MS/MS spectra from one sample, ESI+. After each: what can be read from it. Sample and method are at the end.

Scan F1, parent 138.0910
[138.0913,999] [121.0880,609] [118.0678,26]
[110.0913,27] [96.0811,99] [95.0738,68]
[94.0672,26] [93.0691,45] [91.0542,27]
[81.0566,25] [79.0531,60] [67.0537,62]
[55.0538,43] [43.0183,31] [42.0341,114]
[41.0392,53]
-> Ion C8H12NO+, likely [M+H]+ of C8H11NO; structure open. Elutes at 59.9 min.
Chance of each structure: 25% 2,4,6-Trimethylpyridine 1-oxide, Cc1cc(C)[n+]([O-])c(C)c1 as [M+H]+ | 13% 1-hydroxy-2,4,5-trimethylpyridin-1-ium, Cc1cc(C)[n+](O)cc1C as [M]+ | 9% 1-hydroxy-2,3,6-trimethylpyridin-1-ium, Cc1ccc(C)[n+](O)c1C as [M]+ | 7% 1-hydroxy-2,3,4-trimethylpyridin-1-ium, Cc1cc[n+](O)c(C)c1C as [M]+ | 4% 2,3,5-trimethyl-1-oxidopyridin-1-ium, Cc1cc(C)c(C)[n+]([O-])c1 as [M+H]+ | 42% not listed
Peaks: 41.0392 C3H5+ (loss of C5H7NO) | 42.0341 C2H4N+ (loss of C6H8O) | 43.0183 C2H3O+ (loss of C6H9N) | 55.0538 C4H7+ (loss of C4H5NO) | 67.0537 C5H7+ (loss of C3H5NO) | 79.0531 C6H7+ (loss of C2H5NO) | 91.0542 C7H7+ (loss of CH5NO) | 93.0691 C7H9+ (loss of CH3NO) | 96.0811 C6H10N+ (loss of C2H2O) | 121.0880 C8H11N+• | 138.0913 C8H12NO+ (precursor)

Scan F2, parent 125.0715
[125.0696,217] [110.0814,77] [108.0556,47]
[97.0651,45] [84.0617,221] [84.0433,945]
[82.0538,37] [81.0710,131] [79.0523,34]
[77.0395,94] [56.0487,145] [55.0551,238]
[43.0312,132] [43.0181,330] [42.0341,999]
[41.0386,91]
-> Ion formula C6H9N2O+; adduct and structure open. Elutes at 60.0 min.
Peaks: 41.0386 C3H5+ (loss of C3H4N2O) | 42.0341 C2H4N+ (loss of C4H5NO) | 43.0181 C2H3O+ (loss of C4H6N2) | 55.0551 C4H7+ (loss of C2H2N2O) | 56.0487 C3H6N+ (loss of C3H3NO) | 84.0433 C4H6NO+ (loss of C2H3N) | 125.0696 C6H9N2O+ (precursor)

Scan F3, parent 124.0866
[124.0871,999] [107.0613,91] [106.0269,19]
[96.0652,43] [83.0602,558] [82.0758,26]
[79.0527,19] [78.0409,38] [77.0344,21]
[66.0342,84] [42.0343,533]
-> Ion formula C6H10N3+; adduct and structure open. Elutes at 59.9 min.
Peaks: 42.0343 C2H4N+ (loss of C4H6N2) | 66.0342 C4H4N+ (loss of C2H6N2) | 83.0602 C4H7N2+ (loss of C2H3N) | 124.0871 C6H10N3+ (precursor)

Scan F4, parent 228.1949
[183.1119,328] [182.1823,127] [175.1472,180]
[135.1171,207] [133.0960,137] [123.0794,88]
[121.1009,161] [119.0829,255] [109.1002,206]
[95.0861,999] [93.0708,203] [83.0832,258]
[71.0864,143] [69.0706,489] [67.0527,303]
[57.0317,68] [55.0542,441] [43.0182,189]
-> Ion formula C13H26NO2+; adduct and structure open. Elutes at 60.0 min.
Peaks: 43.0182 C2H3O+ | 55.0542 C4H7+ | 69.0706 C5H9+ | 71.0864 C5H11+ | 95.0861 C7H11+ | 109.1002 C8H13+ | 121.1009 C9H13+ | 123.0794 C8H11O+ | 135.1171 C10H15+ (loss of C3H11NO2) | 175.1472 C13H19+ (loss of 2 H2O + NH3)

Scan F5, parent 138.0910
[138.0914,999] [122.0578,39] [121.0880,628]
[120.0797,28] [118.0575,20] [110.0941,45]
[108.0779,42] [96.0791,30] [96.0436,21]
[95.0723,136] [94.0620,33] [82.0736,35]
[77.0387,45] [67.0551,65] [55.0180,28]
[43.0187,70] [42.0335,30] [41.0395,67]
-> Ion formula C8H12NO+; adduct and structure open. Elutes at 59.9 min.
Chance of each structure: 17% 2,4,6-Trimethylpyridine 1-oxide, Cc1cc(C)[n+]([O-])c(C)c1 as [M+H]+ | 9% 1-hydroxy-3,4,5-trimethylpyridin-1-ium, Cc1c[n+](O)cc(C)c1C as [M]+ | 9% 1-hydroxy-2,3,4-trimethylpyridin-1-ium, Cc1cc[n+](O)c(C)c1C as [M]+ | 8% 1-hydroxy-2,3,6-trimethylpyridin-1-ium, Cc1ccc(C)[n+](O)c1C as [M]+ | 4% 2,4,5-trimethyl-1-oxidopyridin-1-ium, Cc1cc(C)[n+]([O-])cc1C as [M+H]+ | 53% not listed
Peaks: 41.0395 C3H5+ (loss of C5H7NO) | 42.0335 C2H4N+ (loss of C6H8O) | 43.0187 C2H3O+ (loss of C6H9N) | 55.0180 C3H3O+ (loss of C5H9N) | 67.0551 C5H7+ (loss of C3H5NO) | 77.0387 C6H5+ (loss of C2H7NO) | 120.0797 C8H10N+ (loss of H2O) | 121.0880 C8H11N+• | 138.0914 C8H12NO+ (precursor)

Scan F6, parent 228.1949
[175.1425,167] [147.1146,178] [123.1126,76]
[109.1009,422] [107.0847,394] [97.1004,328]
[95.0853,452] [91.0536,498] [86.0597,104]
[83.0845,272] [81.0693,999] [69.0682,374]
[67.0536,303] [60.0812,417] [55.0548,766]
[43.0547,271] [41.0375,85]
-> Ion formula C13H26NO2+; adduct and structure open. Elutes at 60.0 min.
Peaks: 41.0375 C3H5+ | 43.0547 C3H7+ | 55.0548 C4H7+ | 60.0812 C3H10N+ | 67.0536 C5H7+ | 81.0693 C6H9+ | 83.0845 C6H11+ | 86.0597 C4H8NO+ | 91.0536 C7H7+ | 95.0853 C7H11+ | 97.1004 C7H13+ | 107.0847 C8H11+ | 109.1009 C8H13+

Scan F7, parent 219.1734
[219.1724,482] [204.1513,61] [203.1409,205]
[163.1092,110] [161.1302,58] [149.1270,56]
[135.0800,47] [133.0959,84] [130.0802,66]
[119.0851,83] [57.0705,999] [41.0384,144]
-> Ion formula C15H23O+; adduct and structure open. Elutes at 59.7 min.
Chance of each structure for C15H22O [M+H]+: 9% C=C1C=C(C(C)(C)C)C(=O)C(C(C)(C)C)=C1 | 5% 3,5-Di-tert-butylbenzaldehyde, CC(C)(C)c1cc(C=O)cc(C(C)(C)C)c1 | 86% not listed
Peaks: 41.0384 C3H5+ | 57.0705 C4H9+ | 119.0851 C9H11+ | 135.0800 C9H11O+ (loss of C6H12) | 219.1724 C15H23O+ (precursor)

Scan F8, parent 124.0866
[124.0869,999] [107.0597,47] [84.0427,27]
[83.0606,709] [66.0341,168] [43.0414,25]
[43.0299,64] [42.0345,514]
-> Ion formula C6H10N3+; adduct and structure open. Elutes at 59.8 min.
Peaks: 42.0345 C2H4N+ (loss of C4H6N2) | 66.0341 C4H4N+ (loss of C2H6N2) | 83.0606 C4H7N2+ (loss of C2H3N) | 107.0597 C6H7N2+ (loss of NH3) | 124.0869 C6H10N3+ (precursor)

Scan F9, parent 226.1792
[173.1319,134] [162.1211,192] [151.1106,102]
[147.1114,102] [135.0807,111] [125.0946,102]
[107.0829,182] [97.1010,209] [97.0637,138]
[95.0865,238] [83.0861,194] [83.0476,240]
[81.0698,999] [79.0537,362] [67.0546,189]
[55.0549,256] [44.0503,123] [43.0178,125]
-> Ion C13H24NO2+, likely [M+H]+ of C13H23NO2; structure open. Elutes at 59.7 min.
Peaks: 43.0178 C2H3O+ | 44.0503 C2H6N+ | 55.0549 C4H7+ | 67.0546 C5H7+ | 79.0537 C6H7+ | 81.0698 C6H9+ | 83.0861 C6H11+ | 97.0637 C6H9O+ | 97.1010 C7H13+ | 151.1106 C10H15O+ (loss of C3H9NO) | 173.1319 C13H17+ (loss of 2 H2O + NH3)

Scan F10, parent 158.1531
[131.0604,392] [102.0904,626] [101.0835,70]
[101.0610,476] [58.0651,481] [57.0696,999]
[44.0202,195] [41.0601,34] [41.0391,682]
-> Ion C9H20NO+, likely [M+H]+ of C9H19NO; structure open. Elutes at 59.9 min.
Peaks: 41.0391 C3H5+ | 57.0696 C4H9+ | 58.0651 C3H8N+ | 102.0904 C5H12NO+ (loss of C4H8)

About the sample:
Organism or sample type: Homo sapiens
Instrument: 6545 Q-TOF LC/MS
Study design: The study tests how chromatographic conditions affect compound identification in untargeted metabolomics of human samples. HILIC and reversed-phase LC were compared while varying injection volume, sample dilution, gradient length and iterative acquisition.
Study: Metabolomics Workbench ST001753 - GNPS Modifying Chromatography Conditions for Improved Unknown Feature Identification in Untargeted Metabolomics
Tags: GNPS
